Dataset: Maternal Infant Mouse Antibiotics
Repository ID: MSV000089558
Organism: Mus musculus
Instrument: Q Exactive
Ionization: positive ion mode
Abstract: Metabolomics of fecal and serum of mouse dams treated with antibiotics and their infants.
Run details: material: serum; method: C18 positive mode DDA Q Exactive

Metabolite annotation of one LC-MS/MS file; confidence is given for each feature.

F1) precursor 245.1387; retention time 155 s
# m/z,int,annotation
55.0548,12.4,C4H7+
83.0494,28.9,C5H7O+
95.0856,10.4,C7H11+
101.0599,40.6,C5H9O2+
111.0442,100.0,C6H7O2+
112.0475,7.0,
123.0806,23.2,C8H11O+
129.0548,36.8,C6H9O3+
141.0912,7.6,C8H13O2+
151.0756,18.5,C9H11O2+ (loss of C3H10O3)
169.0861,23.2,C9H13O3+ (loss of C3H8O2)
187.0966,25.5,C9H15O4+ (loss of C3H6O)
227.1281,11.1,C12H19O4+ (loss of H2O)
245.1387,55.9,C12H21O5+ (precursor)
Interpretation: The ion is C12H21O5+.

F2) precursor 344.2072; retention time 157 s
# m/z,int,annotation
60.0813,27.7,C3H10N+
85.0286,69.3,C4H5O2+
95.0856,67.6,C7H11+
105.0337,38.2,C7H5O+
106.0369,6.1,
119.0858,11.2,C9H11+
137.0963,25.8,C9H13O+
149.0599,6.2,C9H9O2+
163.0755,46.1,C10H11O2+
164.0789,15.8,
165.0911,14.1,C10H13O2+
239.1281,38.3,C13H19O4+
285.1335,12.0,C14H21O6+ (loss of C3H9N)
344.2072,100.0,C17H30NO6+ (precursor)
Interpretation: Level 3: CAR 10:2;O2 | C17H29NO6 | [M+H]+. Only the carbons, unsaturation and extra oxygens of the chain are known.

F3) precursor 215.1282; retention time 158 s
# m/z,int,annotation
91.0543,20.1,C7H7+
105.0701,10.9,C8H9+
107.0858,15.6,C8H11+
109.1014,27.3,C8H13+
111.0442,10.9,C6H7O2+
133.1014,100.0,C10H13+ (loss of CH6O4)
134.1047,10.7,
151.1120,57.6,C10H15O+ (loss of CH2O2 + H2O)
155.0706,11.6,C8H11O3+ (loss of C3H8O)
161.0962,17.7,C11H13O+ (loss of 3 H2O)
173.0811,10.5,C8H13O4+ (loss of C3H6)
179.1070,11.9,C11H15O2+ (loss of 2 H2O)
199.0968,14.1,C10H15O4+ (loss of CH4)
215.1282,86.2,C11H19O4+ (precursor)
Interpretation: Likely formula C11H18O4 ([M+H]+, ion C11H19O4+).

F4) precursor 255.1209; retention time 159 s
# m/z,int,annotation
58.0657,18.1,
89.0598,14.0,C4H9O2+
105.0336,29.9,C7H5O+
115.0753,10.5,C6H11O2+
133.0863,10.7,C6H13O3+
135.0807,8.3,C9H11O+
137.0963,18.7,C9H13O+
149.0600,75.0,C9H9O2+
163.0757,24.0,C10H11O2+ (loss of CH9NaO3)
179.1069,11.5,C11H15O2+ (loss of H5NaO3)
214.9184,12.5,
221.1176,15.9,
237.1128,10.3,
255.1208,100.0,C11H20NaO5+ (precursor)
Interpretation: Likely formula C11H20O5 ([M+Na]+, ion C11H20NaO5+). Another ion of the same compound would help confirm this.

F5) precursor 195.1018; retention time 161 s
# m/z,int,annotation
58.0657,43.1,
83.9299,19.5,
89.0599,40.3,
93.0700,20.2,C7H9+
107.0856,26.6,C8H11+ (loss of C3H4O3)
131.0855,19.4,C10H11+ (loss of CH2O2 + H2O)
135.0442,100.0,C8H7O2+ (loss of C3H8O)
135.0806,30.1,C9H11O+ (loss of C2H4O2)
149.0964,37.0,C10H13O+ (loss of CH2O2)
149.9616,28.4,
153.0912,49.2,C9H13O2+ (loss of C2H2O)
172.9776,29.3,
177.0911,53.8,C11H13O2+ (loss of H2O)
195.1018,51.3,C11H15O3+ (precursor)
Interpretation: The ion is C11H15O3+.
Chance of each structure for C11H14O3 [M+H]+: Dehydrololiolide, (R)-, CC1(C)CC(=O)CC2(C)OC(=O)C=C12: 5%; Pestalafuranone J, CC=CC1=C(C=CCCO)COC1=O: 5%; Pestalafuranone A, CC=CC1=C(CCC(C)=O)COC1=O: 3%; other: 87%

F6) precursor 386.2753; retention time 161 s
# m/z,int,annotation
58.0657,5.9,
59.0496,33.1,C3H7O+
87.0442,8.9,C4H7O2+
89.0599,100.0,C4H9O2+
101.0598,8.0,C5H9O2+
103.0754,19.7,C5H11O2+
133.0861,55.0,C6H13O3+
147.1017,21.7,C7H15O3+
177.1124,5.6,C8H17O4+
191.1279,7.1,C9H19O4+
369.2486,11.0,C17H37O8+ (loss of NH3)
Interpretation: Likely formula C17H36O8 ([M+NH4]+, ion C17H40NO8+). Likely class: Organooxygen compounds.

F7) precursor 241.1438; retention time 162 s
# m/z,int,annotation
119.0857,50.9,C9H11+
121.0649,20.4,C8H9O+
137.0599,36.7,C8H9O2+
137.0963,45.3,C9H13O+
147.0807,31.3,C10H11O+ (loss of C3H10O3)
161.0963,16.4,C11H13O+ (loss of C2H8O3)
165.0913,21.3,C10H13O2+ (loss of C3H8O2)
173.0809,22.0,C8H13O4+ (loss of C5H8)
189.0912,18.3,C12H13O2+ (loss of CH8O2)
201.1123,16.3,C10H17O4+ (loss of C3H4)
205.1223,17.7,C13H17O2+ (loss of 2 H2O)
207.1017,28.9,C12H15O3+ (loss of CH6O)
225.1123,100.0,C12H17O4+ (loss of CH4)
241.1435,48.2,C13H21O4+ (precursor)
Interpretation: The ion is C13H21O4+.

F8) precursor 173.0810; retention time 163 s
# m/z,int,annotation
67.0546,5.5,C5H7+
81.0701,45.5,C6H9+ (loss of C2H4O4)
93.0699,5.0,C7H9+ (loss of CH4O4)
109.0649,65.9,C7H9O+ (loss of CH2O2 + H2O)
110.0682,4.5,
111.0442,24.0,C6H7O2+ (loss of C2H6O2)
127.0755,24.2,C7H11O2+ (loss of CH2O2)
137.0599,100.0,C8H9O2+ (loss of 2 H2O)
138.0632,10.1,
155.0704,22.0,C8H11O3+ (loss of H2O)
173.0807,8.3,C8H13O4+ (precursor)
Interpretation: The ion is C8H13O4+.

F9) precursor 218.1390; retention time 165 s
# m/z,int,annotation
95.0856,8.1,C7H11+
101.0235,11.0,C4H5O3+
109.1013,5.3,C8H13+
119.0857,39.0,C9H11+ (loss of CH9NO4)
120.0890,4.4,
137.0963,53.9,C9H13O+ (loss of CH7NO3)
138.0996,6.1,
147.0806,4.1,C10H11O+ (loss of H9NO3)
155.1069,5.0,C9H15O2+ (loss of CH5NO2)
165.0912,8.8,C10H13O2+ (loss of 2 H2O + NH3)
183.1017,11.4,C10H15O3+ (loss of H2O + NH3)
201.1122,100.0,C10H17O4+ (loss of NH3)
202.1156,11.7,
Interpretation: The ion is C10H20NO4+.

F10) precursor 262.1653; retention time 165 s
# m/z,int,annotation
79.0545,6.7,C6H7+
81.0701,13.2,C6H9+
95.0857,11.3,C7H11+
101.0234,4.9,C4H5O3+
105.0701,8.4,C8H9+
123.0806,63.9,C8H11O+
124.0838,5.7,
141.0912,19.2,C8H13O2+
151.0756,34.2,C9H11O2+
169.0861,18.2,C9H13O3+ (loss of C3H11NO2)
187.0967,27.4,C9H15O4+ (loss of C3H9NO)
227.1281,100.0,C12H19O4+ (loss of H2O + NH3)
228.1316,12.7,
245.1388,7.0,C12H21O5+ (loss of NH3)
Interpretation: Likely formula C12H20O5 ([M+NH4]+, ion C12H24NO5+).

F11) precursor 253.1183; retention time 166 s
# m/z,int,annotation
58.0657,15.2,C3H8N+
89.0598,11.1,C4H9O2+
91.8923,11.7,
115.0754,10.4,C6H11O2+
139.0757,17.3,C8H11O2+
163.0756,13.3,C10H11O2+ (loss of C2H6N2O2)
167.0704,30.6,C9H11O3+ (loss of C3H6N2O)
177.0914,12.0,C11H13O2+ (loss of CH4N2O2)
189.0661,100.0,C10H9N2O2+ (loss of C2H8O2)
190.0696,12.7,
197.1175,15.1,C11H17O3+ (loss of CN2O)
204.0661,27.5,C11H10NO3+ (loss of CH7NO)
236.0925,15.3,C12H14NO4+ (loss of NH3)
237.1132,13.2,
Interpretation: Likely formula C12H16N2O4 ([M+H]+, ion C12H17N2O4+).

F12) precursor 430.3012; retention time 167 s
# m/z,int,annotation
57.0453,4.6,
59.0497,23.4,C3H7O+
87.0442,10.4,C4H7O2+
89.0599,100.0,C4H9O2+
90.9767,16.6,
103.0756,9.2,C5H11O2+
133.0861,59.2,C6H13O3+
140.1437,6.0,
147.1018,11.5,C7H15O3+
158.9642,11.5,
177.1124,9.1,C8H17O4+
191.1283,9.1,C9H19O4+
226.9513,5.7,
287.8564,4.9,
Interpretation: Likely formula C19H40O9 ([M+NH4]+, ion C19H44NO9+).

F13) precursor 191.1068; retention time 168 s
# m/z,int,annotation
105.0700,3.1,C8H9+ (loss of C4H6O2)
105.9631,2.9,
121.1013,3.7,C9H13+ (loss of C3H2O2)
128.0194,11.9,
133.0650,5.4,C9H9O+ (loss of C3H6O)
135.0806,34.5,C9H11O+ (loss of C3H4O)
136.0839,2.8,
145.1013,15.3,C11H13+ (loss of CH2O2)
149.0964,9.8,C10H13O+ (loss of C2H2O)
155.0856,2.8,C12H11+ (loss of 2 H2O)
163.1120,7.1,C11H15O+ (loss of CO)
173.0962,21.2,C12H13O+ (loss of H2O)
174.0994,3.1,
191.1068,100.0,C12H15O2+ (precursor)
Interpretation: The ion is C12H15O2+.

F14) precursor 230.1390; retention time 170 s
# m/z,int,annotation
99.0443,9.3,C5H7O2+
127.0392,4.3,C6H7O3+
131.0857,6.3,C10H11+ (loss of CH9NO4)
135.0806,29.7,C9H11O+ (loss of C2H9NO3)
137.0599,7.3,C8H9O2+ (loss of C3H11NO2)
144.1385,6.6,
149.0963,16.1,C10H13O+ (loss of CH7NO3)
177.0912,100.0,C11H13O2+ (loss of 2 H2O + NH3)
178.0945,10.9,
195.1017,42.8,C11H15O3+ (loss of H2O + NH3)
196.1049,5.1,
213.1123,35.4,C11H17O4+ (loss of NH3)
214.1155,5.1,
Interpretation: The ion is C11H20NO4+.

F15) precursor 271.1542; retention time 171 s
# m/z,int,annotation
69.0703,23.7,C5H9+
79.0545,19.2,C6H7+
85.0286,51.9,C4H5O2+
86.0966,27.0,
93.0701,18.3,C7H9+
121.0649,90.0,C8H9O+
123.0806,18.8,C8H11O+
126.1279,29.1,
139.0755,52.4,C8H11O2+
149.0599,63.0,C9H9O2+
167.0705,100.0,C9H11O3+
185.0810,94.2,C9H13O4+ (loss of C5H10O)
253.1437,77.0,C14H21O4+ (loss of H2O)
271.1543,39.1,C14H23O5+ (precursor)
Interpretation: Precursor ion composition C14H23O5+; no structure assigned.

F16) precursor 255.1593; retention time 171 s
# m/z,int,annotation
89.0598,32.8,
105.0337,46.1,C7H5O+
123.0806,29.9,C8H11O+
133.1014,59.1,C10H13+
135.1168,28.4,C10H15+
149.0600,99.2,
161.0962,40.1,C11H13O+ (loss of C3H10O3)
163.0756,64.3,
179.1070,55.8,C11H15O2+ (loss of C3H8O2)
181.0860,42.6,C10H13O3+ (loss of C4H10O)
203.1067,34.7,C13H15O2+ (loss of CH8O2)
221.1176,29.6,C13H17O3+ (loss of CH6O)
239.1281,100.0,C13H19O4+ (loss of CH4)
255.1576,49.1,C14H23O4+ (precursor)
Interpretation: Likely formula C14H22O4 ([M+H]+, ion C14H23O4+).

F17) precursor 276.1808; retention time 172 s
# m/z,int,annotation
69.0703,27.4,C5H9+
95.0856,17.9,C7H11+
97.0649,16.6,C6H9O+
113.0600,16.9,C6H9O2+
123.0806,21.2,C8H11O+
125.0599,35.0,C7H9O2+
137.0962,25.7,C9H13O+
141.0548,24.2,C7H9O3+
143.0705,96.0,C7H11O3+
151.0755,34.0,C9H11O2+
159.0654,53.2,C7H11O4+
201.1123,57.8,C10H17O4+ (loss of C3H9NO)
245.1378,18.0,C12H21O5+ (loss of CH5N)
259.1543,100.0,C13H23O5+ (loss of NH3)
Interpretation: The ion is C13H26NO5+.

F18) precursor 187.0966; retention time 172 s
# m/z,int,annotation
79.0545,9.5,C6H7+
81.0701,16.6,C6H9+
95.0856,29.2,C7H11+ (loss of C2H4O4)
105.0700,12.3,C8H9+ (loss of CH6O4)
123.0806,100.0,C8H11O+ (loss of CH2O2 + H2O)
124.0840,8.6,
141.0912,9.7,C8H13O2+ (loss of CH2O2)
151.0756,37.6,C9H11O2+ (loss of 2 H2O)
169.0862,16.1,C9H13O3+ (loss of H2O)
187.0967,7.2,C9H15O4+ (precursor)
Interpretation: The ion is C9H15O4+.

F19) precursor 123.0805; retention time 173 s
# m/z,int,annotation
55.0548,3.2,C4H7+ (loss of C4H4O)
67.0546,22.5,C5H7+ (loss of C3H4O)
70.0130,2.4,
79.0182,6.2,C5H3O+ (loss of C3H8)
79.0545,21.3,C6H7+ (loss of C2H4O)
81.0701,10.4,C6H9+ (loss of C2H2O)
88.0233,3.4,
93.0700,4.4,C7H9+ (loss of CH2O)
95.0492,6.5,C6H7O+ (loss of C2H4)
95.0856,35.1,C7H11+ (loss of CO)
96.0445,2.2,
100.0243,2.9,
105.0700,4.4,C8H9+ (loss of H2O)
123.0806,100.0,C8H11O+ (precursor)
Interpretation: The ion is C8H11O+.

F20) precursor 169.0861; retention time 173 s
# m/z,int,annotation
67.0547,4.5,C5H7+
79.0545,17.3,C6H7+ (loss of C3H6O3)
81.0701,18.9,C6H9+ (loss of C3H4O3)
95.0856,55.7,C7H11+ (loss of C2H2O3)
96.0890,4.6,
97.0649,15.6,C6H9O+ (loss of C3H4O2)
105.0700,14.8,C8H9+ (loss of CH2O2 + H2O)
109.0650,9.6,C7H9O+ (loss of C2H4O2)
113.0598,5.3,C6H9O2+ (loss of C3H4O)
123.0806,100.0,C8H11O+ (loss of CH2O2)
124.0839,8.5,
125.0598,19.5,C7H9O2+ (loss of C2H4O)
151.0756,20.6,C9H11O2+ (loss of H2O)
169.0861,30.8,C9H13O3+ (precursor)
Interpretation: The ion is C9H13O3+.

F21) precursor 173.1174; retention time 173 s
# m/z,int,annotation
67.0547,17.4,C5H7+
83.0858,4.6,C6H11+ (loss of C3H6O3)
95.0856,10.8,C7H11+ (loss of C2H6O3)
109.1013,100.0,C8H13+ (loss of CH2O2 + H2O)
110.1047,10.8,
111.0806,4.2,C7H11O+ (loss of C2H6O2)
137.0964,8.7,C9H13O+ (loss of 2 H2O)
Interpretation: Likely formula C9H16O3 ([M+H]+, ion C9H17O3+).

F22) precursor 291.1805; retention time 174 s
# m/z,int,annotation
79.0545,6.2,C6H7+
81.0701,11.2,C6H9+
95.0856,17.8,C7H11+
105.0700,9.4,C8H9+
123.0806,100.0,C8H11O+
124.0839,9.2,
141.0911,18.1,C8H13O2+
151.0756,92.4,C9H11O2+
152.0789,10.2,
169.0861,71.5,
170.0895,7.2,
187.0967,80.5,C9H15O4+
188.1000,7.1,
255.1594,11.4,C14H23O4+ (loss of 2 H2O)
Interpretation: Likely formula C14H26O6 ([M+H]+, ion C14H27O6+).

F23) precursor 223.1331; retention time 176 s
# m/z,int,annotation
58.0657,13.4,
93.0700,20.9,C7H9+
109.0650,7.4,C7H9O+
119.0493,10.3,C8H7O+
121.0649,10.6,C8H9O+
121.1013,13.1,C9H13+
137.0599,13.7,C8H9O2+ (loss of C5H10O)
163.1119,100.0,C11H15O+ (loss of C2H4O2)
164.1153,13.1,
165.0548,18.1,C9H9O3+ (loss of C4H10)
181.1225,45.1,C11H17O2+ (loss of C2H2O)
205.1226,64.6,C13H17O2+ (loss of H2O)
206.1259,8.6,
223.1331,17.2,C13H19O3+ (precursor)
Interpretation: The ion is C13H19O3+.

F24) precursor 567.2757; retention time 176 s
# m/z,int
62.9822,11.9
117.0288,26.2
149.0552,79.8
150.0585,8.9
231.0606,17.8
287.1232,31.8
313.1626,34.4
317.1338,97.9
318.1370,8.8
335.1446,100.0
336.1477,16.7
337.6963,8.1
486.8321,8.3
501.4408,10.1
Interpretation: Unassigned.

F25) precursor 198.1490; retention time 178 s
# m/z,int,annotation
57.0704,28.4,C4H9+
58.0657,100.0,
72.0447,58.1,
79.0545,29.3,C6H7+
81.0701,31.0,C6H9+
85.0650,39.7,C5H9O+
95.0855,35.8,C7H11+
107.0856,33.4,C8H11+ (loss of C3H9NO2)
123.0805,32.7,C8H11O+ (loss of C3H9NO)
125.0963,30.6,C8H13O+ (loss of C3H7NO)
128.9510,53.8,
133.1014,32.8,C10H13+ (loss of CH7NO2)
140.1435,62.1,
198.1488,39.9,C11H20NO2+ (precursor)
Interpretation: The ion is C11H20NO2+.

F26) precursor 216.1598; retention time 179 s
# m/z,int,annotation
72.0448,16.2,C3H6NO+
80.9481,7.7,
85.0650,5.1,C5H9O+
97.0649,6.0,C6H9O+
107.0857,16.2,C8H11+
111.0443,5.8,C6H7O2+
125.0964,10.6,C8H13O+ (loss of C3H9NO2)
135.0805,10.3,C9H11O+ (loss of C2H11NO2)
153.0913,17.9,C9H13O2+ (loss of C2H9NO)
155.0706,5.9,
170.1542,20.2,C10H20NO+ (loss of CH2O2)
173.0813,7.0,
198.1491,100.0,C11H20NO2+ (loss of H2O)
199.1525,13.2,
Interpretation: Likely formula C11H21NO3 ([M+H]+, ion C11H22NO3+).
Chance of each structure for C11H21NO3 [M+H]+: CN(C)C(=O)CCCCCCCC(=O)O (in silico): 19%; Ala-C8:0, CCCCCCCC(=O)NC(C)C(=O)O: 3%; other: 78%

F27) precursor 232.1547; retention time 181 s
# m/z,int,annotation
67.0546,10.2,C5H7+
69.0702,11.9,C5H9+
95.0857,21.2,C7H11+
97.0649,100.0,C6H9O+
99.0442,27.7,C5H7O2+
101.0598,22.2,C5H9O2+
109.1013,11.5,C8H13+
111.0442,11.6,C6H7O2+
123.0806,18.3,C8H11O+
137.0963,13.5,C9H13O+ (loss of C2H9NO3)
144.1385,36.7,
181.1337,13.8,
215.1277,23.9,C11H19O4+ (loss of NH3)
217.1076,13.5,
Interpretation: The ion is C11H22NO4+.

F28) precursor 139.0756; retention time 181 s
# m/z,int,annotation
55.0548,8.5,C4H7+ (loss of C4H4O2)
67.0546,8.7,C5H7+ (loss of C3H4O2)
70.9422,9.4,
74.0968,38.8,
79.0545,22.9,C6H7+ (loss of C2H4O2)
93.0700,26.3,C7H9+ (loss of CH2O2)
95.0493,26.3,C6H7O+ (loss of C2H4O)
97.0649,100.0,C6H9O+ (loss of C2H2O)
111.9685,30.7,
112.9668,12.9,
113.9639,10.4,
116.9720,27.2,
121.0649,11.8,C8H9O+ (loss of H2O)
139.0755,61.4,C8H11O2+ (precursor)
Interpretation: The ion is C8H11O2+.

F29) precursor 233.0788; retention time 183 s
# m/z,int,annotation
59.0496,11.2,C3H7O+
73.0287,18.0,C3H5O2+
95.0856,22.9,C7H11+
97.0649,95.9,C6H9O+
99.0442,28.1,C5H7O2+
101.0599,25.0,C5H9O2+
111.0443,17.4,C6H7O2+
113.0596,12.0,C6H9O2+
123.0805,22.8,C8H11O+
144.1385,17.4,
173.0810,11.3,C8H13O4+ (loss of C3HNa)
181.1338,11.7,
217.1070,31.3,
233.0786,100.0,C11H14NaO4+ (precursor)
Interpretation: Likely formula C11H14O4 ([M+Na]+, ion C11H14NaO4+). Likely class: Benzene and substituted derivatives. Another ion of the same compound would help confirm this.

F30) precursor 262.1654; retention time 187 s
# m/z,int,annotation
71.0495,30.4,C4H7O+
81.0701,33.9,C6H9+
109.0648,25.3,C7H9O+
113.0598,100.0,C6H9O2+
123.0805,41.1,C8H11O+
127.0755,21.1,C7H11O2+
137.0600,28.8,C8H9O2+
138.0632,26.8,
141.0548,49.7,C7H9O3+
151.0755,69.5,C9H11O2+
159.0655,25.5,C7H11O4+
173.0810,20.6,C8H13O4+ (loss of C4H11NO)
207.1380,23.9,
227.1281,81.5,C12H19O4+ (loss of H2O + NH3)
Interpretation: Likely formula C12H20O5 ([M+NH4]+, ion C12H24NO5+).

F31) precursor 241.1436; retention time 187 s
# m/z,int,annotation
69.0702,28.4,C5H9+
81.0701,19.2,C6H9+
109.0650,29.8,C7H9O+
111.0441,13.7,C6H7O2+
127.0755,13.8,C7H11O2+
137.0599,100.0,C8H9O2+
138.0632,11.5,
155.0704,42.4,C8H11O3+ (loss of C5H10O)
173.0809,46.8,C8H13O4+ (loss of C5H8)
177.1276,9.8,C12H17O+ (loss of CH2O2 + H2O)
181.1336,8.9,
205.1226,16.0,C13H17O2+ (loss of 2 H2O)
223.1334,11.9,C13H19O3+ (loss of H2O)
241.1436,72.4,C13H21O4+ (precursor)
Interpretation: The ion is C13H21O4+.

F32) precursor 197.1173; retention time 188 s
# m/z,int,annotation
58.0656,8.3,
67.0546,23.8,C5H7+
81.0701,14.7,C6H9+
91.0543,43.3,C7H7+
93.0700,9.2,C7H9+
105.0700,30.2,C8H9+ (loss of C3H8O3)
107.0856,23.8,C8H11+ (loss of C3H6O3)
109.1013,37.6,C8H13+ (loss of C3H4O3)
119.0857,9.8,C9H11+ (loss of C2H6O3)
133.1013,100.0,C10H13+ (loss of CH2O2 + H2O)
134.1046,11.4,
143.0856,9.6,C11H11+ (loss of 3 H2O)
151.1119,28.8,C10H15O+ (loss of CH2O2)
161.0962,19.0,C11H13O+ (loss of 2 H2O)
Interpretation: The ion is C11H17O3+.
Chance of each structure for C11H16O3 [M+H]+: Loliolide, CC1(C)CC(O)CC2(C)OC(=O)C=C12: 27%; 1-oxacyclododec-9-ene-2,12-dione, O=C1CC=CCCCCCCC(=O)O1: 4%; other: 69%

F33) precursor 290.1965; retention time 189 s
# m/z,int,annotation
55.0547,10.1,C4H7+
58.0656,7.9,
69.0703,17.6,C5H9+
83.0493,15.7,C5H7O+
101.0598,44.5,C5H9O2+
111.0442,91.8,C6H7O2+
129.0548,52.8,C6H9O3+
137.0600,17.6,C8H9O2+
137.0961,8.7,C9H13O+
147.0654,16.8,C6H11O4+
169.0861,20.1,
187.0966,77.6,C9H15O4+
215.1281,13.6,C11H19O4+ (loss of C3H9NO)
273.1698,100.0,C14H25O5+ (loss of NH3)
Interpretation: The ion is C14H28NO5+.
